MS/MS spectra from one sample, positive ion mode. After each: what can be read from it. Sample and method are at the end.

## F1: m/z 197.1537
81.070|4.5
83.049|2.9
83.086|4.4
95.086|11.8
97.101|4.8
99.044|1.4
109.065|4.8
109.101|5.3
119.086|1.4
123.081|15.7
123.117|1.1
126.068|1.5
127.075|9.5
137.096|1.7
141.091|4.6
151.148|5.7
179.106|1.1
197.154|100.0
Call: Ion C12H21O2+, likely [M+H]+ of C12H20O2; structure open. It comes off at 9.7 min.
Peak assignments: m/z 81.070 C6H9+; m/z 83.049 C5H7O+; m/z 83.086 C6H11+; m/z 95.086 C7H11+; m/z 97.101 C7H13+; m/z 99.044 C5H7O2+; m/z 109.065 C7H9O+; m/z 109.101 C8H13+; m/z 119.086 C9H11+; m/z 123.081 C8H11O+; m/z 123.117 C9H15+; m/z 127.075 C7H11O2+; m/z 137.096 C9H13O+; m/z 141.091 C8H13O2+; m/z 151.148 C11H19+; m/z 197.154 precursor
Candidates for C12H20O2 [M+H]+, with the chance of each: 3,4,5-Trimethyl-5-pentyl-5H-furan-2-one, CCCCCC1(C)OC(=O)C(C)=C1C: 0.09; 2-hexyl-2,5-dimethylfuran-3-one, CCCCCCC1(C)OC(C)=CC1=O: 0.04; 4-hexyl-5,5-dimethylfuran-2-one, CCCCCCC1=CC(=O)OC1(C)C: 0.03; not listed: 0.84

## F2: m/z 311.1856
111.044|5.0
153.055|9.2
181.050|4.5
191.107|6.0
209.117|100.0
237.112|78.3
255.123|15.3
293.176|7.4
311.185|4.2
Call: Best ion formula, uncertain: C17H27O5+. It comes off at 9.4 min.
Peak assignments: m/z 111.044 C6H7O2+; m/z 153.055 C8H9O3+; m/z 181.050 C9H9O4+; m/z 191.107 C12H15O2+; m/z 209.117 C12H17O3+; m/z 237.112 C13H17O4+; m/z 255.123 C13H19O5+; m/z 293.176 C17H25O4+; m/z 311.185 precursor

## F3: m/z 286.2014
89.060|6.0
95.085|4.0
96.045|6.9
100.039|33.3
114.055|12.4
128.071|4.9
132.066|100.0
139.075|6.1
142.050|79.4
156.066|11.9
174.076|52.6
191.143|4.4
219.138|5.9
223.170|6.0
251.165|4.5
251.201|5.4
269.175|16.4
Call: Composition C15H28NO4+; not identified further. Class: Carboxylic acids and derivatives. It comes off at 9.8 min.
Peak assignments: m/z 95.085 C7H11+; m/z 96.045 C5H6NO+; m/z 100.039 C4H6NO2+; m/z 114.055 C5H8NO2+; m/z 128.071 C6H10NO2+; m/z 132.066 C5H10NO3+; m/z 139.075 C8H11O2+; m/z 142.050 C6H8NO3+; m/z 156.066 C7H10NO3+; m/z 174.076 C7H12NO4+; m/z 191.143 C13H19O+; m/z 219.138 C14H19O2+; m/z 223.170 C14H23O2+; m/z 251.165 C15H23O3+; m/z 269.175 C15H25O4+

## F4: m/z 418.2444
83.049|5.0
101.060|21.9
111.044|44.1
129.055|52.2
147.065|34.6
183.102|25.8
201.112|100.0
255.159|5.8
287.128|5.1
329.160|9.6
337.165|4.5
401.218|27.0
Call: Composition C20H36NO8+; not identified further. It comes off at 9.6 min.
Peak assignments: m/z 83.049 C5H7O+; m/z 101.060 C5H9O2+; m/z 111.044 C6H7O2+; m/z 129.055 C6H9O3+; m/z 147.065 C6H11O4+; m/z 183.102 C10H15O3+; m/z 201.112 C10H17O4+; m/z 255.159 C14H23O4+; m/z 287.128 C17H19O4+; m/z 329.160 C16H25O7+; m/z 337.165 C18H25O6+; m/z 401.218 C20H33O8+

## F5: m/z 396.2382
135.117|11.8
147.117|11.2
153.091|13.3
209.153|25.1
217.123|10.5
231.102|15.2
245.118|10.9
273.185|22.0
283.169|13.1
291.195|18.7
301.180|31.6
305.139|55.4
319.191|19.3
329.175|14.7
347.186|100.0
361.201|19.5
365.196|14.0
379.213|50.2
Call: Ion C21H34NO6+, likely [M+NH4]+ of C21H30O6; structure open. It comes off at 9.4 min.
Peak assignments: m/z 135.117 C10H15+; m/z 147.117 C11H15+; m/z 153.091 C9H13O2+; m/z 209.153 C13H21O2+; m/z 217.123 C14H17O2+; m/z 273.185 C18H25O2+; m/z 283.169 C19H23O2+; m/z 291.195 C18H27O3+; m/z 301.180 C19H25O3+; m/z 319.191 C19H27O4+; m/z 329.175 C20H25O4+; m/z 347.186 C20H27O5+; m/z 361.201 C21H29O5+; m/z 365.196 C20H29O6+

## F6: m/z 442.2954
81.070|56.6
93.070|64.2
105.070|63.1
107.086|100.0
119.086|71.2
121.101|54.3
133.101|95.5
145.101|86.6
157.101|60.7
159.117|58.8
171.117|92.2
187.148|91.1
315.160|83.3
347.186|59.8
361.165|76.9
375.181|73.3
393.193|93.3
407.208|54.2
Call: Composition C27H40NO4+; not identified further. It comes off at 9.5 min.
Peak assignments: m/z 81.070 C6H9+; m/z 93.070 C7H9+; m/z 105.070 C8H9+; m/z 107.086 C8H11+; m/z 119.086 C9H11+; m/z 121.101 C9H13+; m/z 133.101 C10H13+; m/z 145.101 C11H13+; m/z 157.101 C12H13+; m/z 159.117 C12H15+; m/z 171.117 C13H15+; m/z 187.148 C14H19+; m/z 315.160 C19H23O4+

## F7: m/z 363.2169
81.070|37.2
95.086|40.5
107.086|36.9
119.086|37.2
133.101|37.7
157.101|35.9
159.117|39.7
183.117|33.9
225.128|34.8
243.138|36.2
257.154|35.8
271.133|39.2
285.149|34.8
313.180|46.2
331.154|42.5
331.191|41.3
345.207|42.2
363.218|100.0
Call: Composition C21H31O5+; not identified further. It comes off at 9.6 min.
Peak assignments: m/z 81.070 C6H9+; m/z 95.086 C7H11+; m/z 107.086 C8H11+; m/z 119.086 C9H11+; m/z 133.101 C10H13+; m/z 157.101 C12H13+; m/z 159.117 C12H15+; m/z 183.117 C14H15+; m/z 243.138 C16H19O2+; m/z 257.154 C17H21O2+; m/z 285.149 C18H21O3+; m/z 313.180 C20H25O3+; m/z 331.191 C20H27O4+; m/z 345.207 C21H29O4+; m/z 363.218 precursor

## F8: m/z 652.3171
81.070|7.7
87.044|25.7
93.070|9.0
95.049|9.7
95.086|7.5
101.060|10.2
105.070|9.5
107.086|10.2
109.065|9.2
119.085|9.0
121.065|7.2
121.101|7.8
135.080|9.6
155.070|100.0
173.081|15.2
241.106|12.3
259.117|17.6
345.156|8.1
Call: Ion C29H50NO15+, likely [M+NH4]+ of C29H46O15; structure open. Class: Carboxylic acids and derivatives. It comes off at 9.8 min.
Peak assignments: m/z 81.070 C6H9+; m/z 87.044 C4H7O2+; m/z 93.070 C7H9+; m/z 95.049 C6H7O+; m/z 95.086 C7H11+; m/z 101.060 C5H9O2+; m/z 105.070 C8H9+; m/z 107.086 C8H11+; m/z 109.065 C7H9O+; m/z 119.085 C9H11+; m/z 121.065 C8H9O+; m/z 121.101 C9H13+; m/z 135.080 C9H11O+; m/z 155.070 C8H11O3+; m/z 173.081 C8H13O4+; m/z 345.156 C16H25O8+

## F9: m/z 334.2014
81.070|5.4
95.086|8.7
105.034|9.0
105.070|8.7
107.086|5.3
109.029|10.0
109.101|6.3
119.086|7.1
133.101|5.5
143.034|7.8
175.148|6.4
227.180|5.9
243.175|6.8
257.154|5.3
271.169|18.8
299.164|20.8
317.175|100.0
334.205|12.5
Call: Ion C19H28NO4+, likely [M+NH4]+ of C19H24O4; structure open. It comes off at 9.6 min.
Peak assignments: m/z 81.070 C6H9+; m/z 95.086 C7H11+; m/z 105.034 C7H5O+; m/z 105.070 C8H9+; m/z 107.086 C8H11+; m/z 109.029 C6H5O2+; m/z 109.101 C8H13+; m/z 119.086 C9H11+; m/z 133.101 C10H13+; m/z 143.034 C6H7O4+; m/z 175.148 C13H19+; m/z 227.180 C17H23+; m/z 243.175 C17H23O+; m/z 257.154 C17H21O2+; m/z 271.169 C18H23O2+; m/z 299.164 C19H23O3+; m/z 317.175 C19H25O4+; m/z 334.205 precursor

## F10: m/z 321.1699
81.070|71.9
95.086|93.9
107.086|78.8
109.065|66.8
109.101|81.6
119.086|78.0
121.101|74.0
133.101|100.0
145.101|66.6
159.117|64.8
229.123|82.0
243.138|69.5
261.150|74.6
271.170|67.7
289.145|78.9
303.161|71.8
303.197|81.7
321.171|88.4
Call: Composition C18H25O5+; not identified further. It comes off at 9.7 min.
Peak assignments: m/z 81.070 C6H9+; m/z 95.086 C7H11+; m/z 107.086 C8H11+; m/z 109.065 C7H9O+; m/z 109.101 C8H13+; m/z 119.086 C9H11+; m/z 121.101 C9H13+; m/z 133.101 C10H13+; m/z 145.101 C11H13+; m/z 159.117 C12H15+; m/z 229.123 C15H17O2+; m/z 243.138 C16H19O2+; m/z 261.150 C16H21O3+; m/z 289.145 C17H21O4+; m/z 321.171 precursor

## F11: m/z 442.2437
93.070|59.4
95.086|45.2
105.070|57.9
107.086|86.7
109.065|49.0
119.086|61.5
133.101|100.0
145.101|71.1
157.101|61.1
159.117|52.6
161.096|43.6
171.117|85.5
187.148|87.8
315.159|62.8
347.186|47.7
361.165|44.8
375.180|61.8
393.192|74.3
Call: Ion C22H36NO8+, likely [M+NH4]+ of C22H32O8; structure open. It comes off at 9.5 min.
Peak assignments: m/z 93.070 C7H9+; m/z 95.086 C7H11+; m/z 105.070 C8H9+; m/z 107.086 C8H11+; m/z 109.065 C7H9O+; m/z 119.086 C9H11+; m/z 133.101 C10H13+; m/z 145.101 C11H13+; m/z 157.101 C12H13+; m/z 159.117 C12H15+; m/z 161.096 C11H13O+; m/z 171.117 C13H15+; m/z 187.148 C14H19+; m/z 315.159 C19H23O4+; m/z 347.186 C20H27O5+; m/z 361.165 C20H25O6+; m/z 375.180 C21H27O6+; m/z 393.192 C21H29O7+

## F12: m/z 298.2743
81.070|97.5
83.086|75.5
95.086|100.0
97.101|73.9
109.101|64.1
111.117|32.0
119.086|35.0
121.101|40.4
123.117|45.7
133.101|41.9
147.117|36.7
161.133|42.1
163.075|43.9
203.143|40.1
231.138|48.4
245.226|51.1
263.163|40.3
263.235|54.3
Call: Composition C18H36NO2+; not identified further. It comes off at 9.6 min.
Peak assignments: m/z 81.070 C6H9+; m/z 83.086 C6H11+; m/z 95.086 C7H11+; m/z 97.101 C7H13+; m/z 109.101 C8H13+; m/z 111.117 C8H15+; m/z 119.086 C9H11+; m/z 121.101 C9H13+; m/z 123.117 C9H15+; m/z 133.101 C10H13+; m/z 147.117 C11H15+; m/z 161.133 C12H17+; m/z 245.226 C18H29+

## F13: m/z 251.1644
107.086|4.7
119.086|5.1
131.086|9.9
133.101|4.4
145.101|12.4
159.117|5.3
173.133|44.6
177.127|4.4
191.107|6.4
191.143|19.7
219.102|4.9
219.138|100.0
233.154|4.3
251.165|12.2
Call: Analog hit: Methyl jasmonate | CCC=CCC1C(=O)CCC1CC(=O)OC | [M+H]+ | delta +26.0157 | +C2H2. That gives C15H22O3 ([M+H]+). Suggests C2H2 more (two carbons and a double bond). The scaffold is a hypothesis. It comes off at 9.7 min.
Peak assignments: m/z 107.086 C8H11+; m/z 119.086 C9H11+; m/z 131.086 C10H11+; m/z 133.101 C10H13+; m/z 145.101 C11H13+; m/z 159.117 C12H15+; m/z 173.133 C13H17+; m/z 177.127 C12H17O+; m/z 191.107 C12H15O2+; m/z 191.143 C13H19O+; m/z 219.138 C14H19O2+; m/z 233.154 C15H21O2+; m/z 251.165 precursor

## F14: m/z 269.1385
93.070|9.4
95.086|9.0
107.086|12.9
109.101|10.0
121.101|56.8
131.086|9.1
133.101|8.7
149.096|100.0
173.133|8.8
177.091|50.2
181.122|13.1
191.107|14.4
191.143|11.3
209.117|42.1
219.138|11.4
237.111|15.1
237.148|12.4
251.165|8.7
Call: Composition C14H21O5+; not identified further. It comes off at 9.4 min.
Peak assignments: m/z 93.070 C7H9+; m/z 95.086 C7H11+; m/z 107.086 C8H11+; m/z 109.101 C8H13+; m/z 121.101 C9H13+; m/z 131.086 C10H11+; m/z 133.101 C10H13+; m/z 149.096 C10H13O+; m/z 173.133 C13H17+; m/z 177.091 C11H13O2+; m/z 181.122 C11H17O2+; m/z 191.107 C12H15O2+; m/z 191.143 C13H19O+; m/z 209.117 C12H17O3+; m/z 237.111 C13H17O4+

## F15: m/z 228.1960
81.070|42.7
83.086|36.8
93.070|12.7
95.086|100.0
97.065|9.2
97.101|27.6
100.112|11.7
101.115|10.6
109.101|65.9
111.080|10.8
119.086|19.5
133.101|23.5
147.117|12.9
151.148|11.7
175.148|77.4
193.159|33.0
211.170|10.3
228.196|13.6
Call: Composition C13H26NO2+; not identified further. Class: Fatty Acyls. It comes off at 9.4 min.
Peak assignments: m/z 81.070 C6H9+; m/z 83.086 C6H11+; m/z 93.070 C7H9+; m/z 95.086 C7H11+; m/z 97.065 C6H9O+; m/z 97.101 C7H13+; m/z 100.112 C6H14N+; m/z 109.101 C8H13+; m/z 111.080 C7H11O+; m/z 119.086 C9H11+; m/z 133.101 C10H13+; m/z 147.117 C11H15+; m/z 151.148 C11H19+; m/z 175.148 C13H19+; m/z 193.159 C13H21O+; m/z 211.170 C13H23O2+; m/z 228.196 precursor

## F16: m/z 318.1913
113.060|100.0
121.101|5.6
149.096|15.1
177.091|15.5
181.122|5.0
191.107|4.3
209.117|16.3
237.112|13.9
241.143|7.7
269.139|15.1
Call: Ion C15H28NO6+, likely [M+NH4]+ of C15H24O6; structure open. It comes off at 9.6 min.
Peak assignments: m/z 113.060 C6H9O2+; m/z 121.101 C9H13+; m/z 149.096 C10H13O+; m/z 181.122 C11H17O2+; m/z 191.107 C12H15O2+; m/z 209.117 C12H17O3+; m/z 237.112 C13H17O4+; m/z 241.143 C13H21O4+; m/z 269.139 C14H21O5+

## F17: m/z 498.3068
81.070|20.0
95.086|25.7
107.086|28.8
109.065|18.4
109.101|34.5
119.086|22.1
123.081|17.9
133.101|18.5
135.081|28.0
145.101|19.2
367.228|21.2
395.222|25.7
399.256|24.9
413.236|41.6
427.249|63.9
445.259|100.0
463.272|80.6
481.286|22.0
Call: Ion C26H44NO8+, likely [M+NH4]+ of C26H40O8; structure open. It comes off at 9.7 min.
Peak assignments: m/z 81.070 C6H9+; m/z 95.086 C7H11+; m/z 107.086 C8H11+; m/z 109.065 C7H9O+; m/z 109.101 C8H13+; m/z 119.086 C9H11+; m/z 123.081 C8H11O+; m/z 133.101 C10H13+; m/z 135.081 C9H11O+; m/z 145.101 C11H13+; m/z 367.228 C24H31O3+; m/z 395.222 C25H31O4+; m/z 427.249 C26H35O5+; m/z 445.259 C26H37O6+

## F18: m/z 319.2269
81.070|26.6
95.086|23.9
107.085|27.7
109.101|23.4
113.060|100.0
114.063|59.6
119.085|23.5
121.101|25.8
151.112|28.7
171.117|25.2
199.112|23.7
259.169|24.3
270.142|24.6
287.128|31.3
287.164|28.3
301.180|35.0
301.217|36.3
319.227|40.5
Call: Composition C20H31O3+; not identified further. It comes off at 9.6 min.
Peak assignments: m/z 81.070 C6H9+; m/z 95.086 C7H11+; m/z 107.085 C8H11+; m/z 109.101 C8H13+; m/z 113.060 C6H9O2+; m/z 119.085 C9H11+; m/z 121.101 C9H13+; m/z 151.112 C10H15O+; m/z 171.117 C13H15+; m/z 259.169 C17H23O2+; m/z 301.217 C20H29O2+; m/z 319.227 precursor

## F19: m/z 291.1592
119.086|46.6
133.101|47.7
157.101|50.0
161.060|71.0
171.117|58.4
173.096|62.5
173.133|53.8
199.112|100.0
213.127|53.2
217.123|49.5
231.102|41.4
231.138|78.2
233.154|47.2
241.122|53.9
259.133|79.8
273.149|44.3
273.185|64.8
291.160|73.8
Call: Composition C17H23O4+; not identified further. It comes off at 9.4 min.
Peak assignments: m/z 119.086 C9H11+; m/z 133.101 C10H13+; m/z 157.101 C12H13+; m/z 161.060 C10H9O2+; m/z 171.117 C13H15+; m/z 173.096 C12H13O+; m/z 173.133 C13H17+; m/z 199.112 C14H15O+; m/z 213.127 C15H17O+; m/z 217.123 C14H17O2+; m/z 231.102 C14H15O3+; m/z 231.138 C15H19O2+; m/z 233.154 C15H21O2+; m/z 241.122 C16H17O2+; m/z 259.133 C16H19O3+; m/z 273.149 C17H21O3+; m/z 291.160 precursor

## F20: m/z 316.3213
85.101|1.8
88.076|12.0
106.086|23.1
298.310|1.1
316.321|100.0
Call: Composition C19H42NO2+; not identified further. It comes off at 9.7 min.
Peak assignments: m/z 85.101 C6H13+; m/z 298.310 C19H40NO+; m/z 316.321 precursor

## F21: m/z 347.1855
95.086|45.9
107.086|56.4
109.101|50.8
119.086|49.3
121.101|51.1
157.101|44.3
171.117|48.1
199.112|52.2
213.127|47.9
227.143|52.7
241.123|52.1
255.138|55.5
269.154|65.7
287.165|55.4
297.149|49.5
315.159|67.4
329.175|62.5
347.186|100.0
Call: Composition C20H27O5+; not identified further. It comes off at 9.6 min.
Peak assignments: m/z 95.086 C7H11+; m/z 107.086 C8H11+; m/z 109.101 C8H13+; m/z 119.086 C9H11+; m/z 121.101 C9H13+; m/z 157.101 C12H13+; m/z 171.117 C13H15+; m/z 199.112 C14H15O+; m/z 213.127 C15H17O+; m/z 227.143 C16H19O+; m/z 241.123 C16H17O2+; m/z 255.138 C17H19O2+; m/z 269.154 C18H21O2+; m/z 287.165 C18H23O3+; m/z 297.149 C19H21O3+; m/z 315.159 C19H23O4+; m/z 329.175 C20H25O4+; m/z 347.186 precursor

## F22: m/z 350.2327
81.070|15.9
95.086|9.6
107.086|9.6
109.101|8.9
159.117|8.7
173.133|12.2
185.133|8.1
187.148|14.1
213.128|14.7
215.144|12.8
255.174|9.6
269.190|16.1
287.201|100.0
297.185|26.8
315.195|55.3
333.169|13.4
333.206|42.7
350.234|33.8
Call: Ion C20H32NO4+, likely [M+NH4]+ of C20H28O4; structure open. It comes off at 9.6 min.
Peak assignments: m/z 81.070 C6H9+; m/z 95.086 C7H11+; m/z 107.086 C8H11+; m/z 109.101 C8H13+; m/z 159.117 C12H15+; m/z 173.133 C13H17+; m/z 185.133 C14H17+; m/z 187.148 C14H19+; m/z 215.144 C15H19O+; m/z 255.174 C18H23O+; m/z 269.190 C19H25O+; m/z 287.201 C19H27O2+; m/z 297.185 C20H25O2+; m/z 315.195 C20H27O3+; m/z 333.206 C20H29O4+; m/z 350.234 precursor

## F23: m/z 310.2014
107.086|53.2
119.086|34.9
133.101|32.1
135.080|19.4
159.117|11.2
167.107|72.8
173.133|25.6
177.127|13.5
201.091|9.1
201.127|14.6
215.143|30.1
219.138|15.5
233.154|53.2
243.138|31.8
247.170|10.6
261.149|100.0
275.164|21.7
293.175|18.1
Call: Composition C17H28NO4+; not identified further. It comes off at 9.5 min.
Peak assignments: m/z 107.086 C8H11+; m/z 119.086 C9H11+; m/z 133.101 C10H13+; m/z 135.080 C9H11O+; m/z 159.117 C12H15+; m/z 167.107 C10H15O2+; m/z 173.133 C13H17+; m/z 177.127 C12H17O+; m/z 201.127 C14H17O+; m/z 215.143 C15H19O+; m/z 219.138 C14H19O2+; m/z 233.154 C15H21O2+; m/z 243.138 C16H19O2+; m/z 247.170 C16H23O2+; m/z 261.149 C16H21O3+; m/z 275.164 C17H23O3+; m/z 293.175 C17H25O4+

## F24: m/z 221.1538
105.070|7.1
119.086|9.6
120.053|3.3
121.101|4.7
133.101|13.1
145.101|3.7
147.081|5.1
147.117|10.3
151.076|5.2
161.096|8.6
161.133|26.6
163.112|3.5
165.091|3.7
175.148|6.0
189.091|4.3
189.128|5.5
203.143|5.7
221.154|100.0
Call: Composition C14H21O2+; not identified further. It comes off at 9.7 min.
Peak assignments: m/z 105.070 C8H9+; m/z 119.086 C9H11+; m/z 121.101 C9H13+; m/z 133.101 C10H13+; m/z 145.101 C11H13+; m/z 147.081 C10H11O+; m/z 147.117 C11H15+; m/z 151.076 C9H11O2+; m/z 161.096 C11H13O+; m/z 161.133 C12H17+; m/z 163.112 C11H15O+; m/z 165.091 C10H13O2+; m/z 175.148 C13H19+; m/z 189.128 C13H17O+; m/z 203.143 C14H19O+; m/z 221.154 precursor

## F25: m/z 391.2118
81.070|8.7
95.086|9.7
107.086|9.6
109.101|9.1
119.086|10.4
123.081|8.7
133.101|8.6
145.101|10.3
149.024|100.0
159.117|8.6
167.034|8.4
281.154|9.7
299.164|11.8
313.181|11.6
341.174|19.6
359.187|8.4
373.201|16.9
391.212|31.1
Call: Composition C22H31O6+; not identified further. It comes off at 9.5 min.
Peak assignments: m/z 81.070 C6H9+; m/z 95.086 C7H11+; m/z 107.086 C8H11+; m/z 109.101 C8H13+; m/z 119.086 C9H11+; m/z 123.081 C8H11O+; m/z 133.101 C10H13+; m/z 145.101 C11H13+; m/z 149.024 C8H5O3+; m/z 159.117 C12H15+; m/z 167.034 C8H7O4+; m/z 281.154 C19H21O2+; m/z 299.164 C19H23O3+; m/z 313.181 C20H25O3+; m/z 341.174 C21H25O4+; m/z 359.187 C21H27O5+; m/z 373.201 C22H29O5+; m/z 391.212 precursor

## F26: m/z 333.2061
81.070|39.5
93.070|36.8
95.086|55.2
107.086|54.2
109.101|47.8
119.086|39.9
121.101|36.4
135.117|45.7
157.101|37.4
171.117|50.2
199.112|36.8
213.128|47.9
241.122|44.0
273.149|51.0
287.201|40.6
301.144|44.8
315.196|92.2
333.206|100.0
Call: Composition C20H29O4+; not identified further. It comes off at 9.7 min.
Peak assignments: m/z 81.070 C6H9+; m/z 93.070 C7H9+; m/z 95.086 C7H11+; m/z 107.086 C8H11+; m/z 109.101 C8H13+; m/z 119.086 C9H11+; m/z 121.101 C9H13+; m/z 135.117 C10H15+; m/z 157.101 C12H13+; m/z 171.117 C13H15+; m/z 199.112 C14H15O+; m/z 213.128 C15H17O+; m/z 273.149 C17H21O3+; m/z 287.201 C19H27O2+; m/z 315.196 C20H27O3+; m/z 333.206 precursor

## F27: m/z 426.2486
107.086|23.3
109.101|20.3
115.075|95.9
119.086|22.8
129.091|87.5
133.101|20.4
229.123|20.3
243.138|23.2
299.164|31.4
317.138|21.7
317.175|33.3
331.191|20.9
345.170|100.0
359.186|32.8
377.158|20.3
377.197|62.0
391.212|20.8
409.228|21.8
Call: Ion C22H36NO7+, likely [M+NH4]+ of C22H32O7; structure open. It comes off at 9.7 min.
Peak assignments: m/z 107.086 C8H11+; m/z 109.101 C8H13+; m/z 115.075 C6H11O2+; m/z 119.086 C9H11+; m/z 129.091 C7H13O2+; m/z 133.101 C10H13+; m/z 229.123 C15H17O2+; m/z 299.164 C19H23O3+; m/z 317.175 C19H25O4+; m/z 331.191 C20H27O4+; m/z 345.170 C20H25O5+; m/z 359.186 C21H27O5+; m/z 377.197 C21H29O6+; m/z 391.212 C22H31O6+

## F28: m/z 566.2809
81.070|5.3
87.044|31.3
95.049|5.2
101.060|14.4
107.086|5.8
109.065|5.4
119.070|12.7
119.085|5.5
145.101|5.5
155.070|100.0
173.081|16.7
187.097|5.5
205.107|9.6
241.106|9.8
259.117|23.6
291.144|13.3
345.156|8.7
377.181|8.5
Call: Ion C25H44NO13+, likely [M+NH4]+ of C25H40O13; structure open. Class: Carboxylic acids and derivatives. It comes off at 9.4 min.
Peak assignments: m/z 81.070 C6H9+; m/z 87.044 C4H7O2+; m/z 95.049 C6H7O+; m/z 101.060 C5H9O2+; m/z 107.086 C8H11+; m/z 109.065 C7H9O+; m/z 119.070 C5H11O3+; m/z 119.085 C9H11+; m/z 145.101 C11H13+; m/z 155.070 C8H11O3+; m/z 173.081 C8H13O4+; m/z 187.097 C9H15O4+; m/z 205.107 C9H17O5+; m/z 259.117 C12H19O6+; m/z 291.144 C13H23O7+; m/z 345.156 C16H25O8+; m/z 377.181 C17H29O9+

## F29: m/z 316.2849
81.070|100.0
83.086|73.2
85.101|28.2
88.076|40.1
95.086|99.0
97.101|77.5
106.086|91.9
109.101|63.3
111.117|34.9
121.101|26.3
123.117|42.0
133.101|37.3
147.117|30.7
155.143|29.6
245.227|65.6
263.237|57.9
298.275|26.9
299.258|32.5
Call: Composition C18H38NO3+; not identified further. It comes off at 9.6 min.
Peak assignments: m/z 81.070 C6H9+; m/z 83.086 C6H11+; m/z 85.101 C6H13+; m/z 95.086 C7H11+; m/z 97.101 C7H13+; m/z 109.101 C8H13+; m/z 111.117 C8H15+; m/z 121.101 C9H13+; m/z 123.117 C9H15+; m/z 133.101 C10H13+; m/z 147.117 C11H15+; m/z 155.143 C10H19O+; m/z 245.227 C18H29+; m/z 263.237 C18H31O+; m/z 298.275 C18H36NO2+; m/z 299.258 C18H35O3+

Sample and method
Source given for the study: environmental samples
MS platform: Q Exactive
Study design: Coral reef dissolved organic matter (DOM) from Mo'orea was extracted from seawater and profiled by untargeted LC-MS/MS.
Method: Q Exactive LC-MS/MS, PPL extract
Setting: coral reef, Mo'orea
Material: seawater DOM (PPL extract)
Study: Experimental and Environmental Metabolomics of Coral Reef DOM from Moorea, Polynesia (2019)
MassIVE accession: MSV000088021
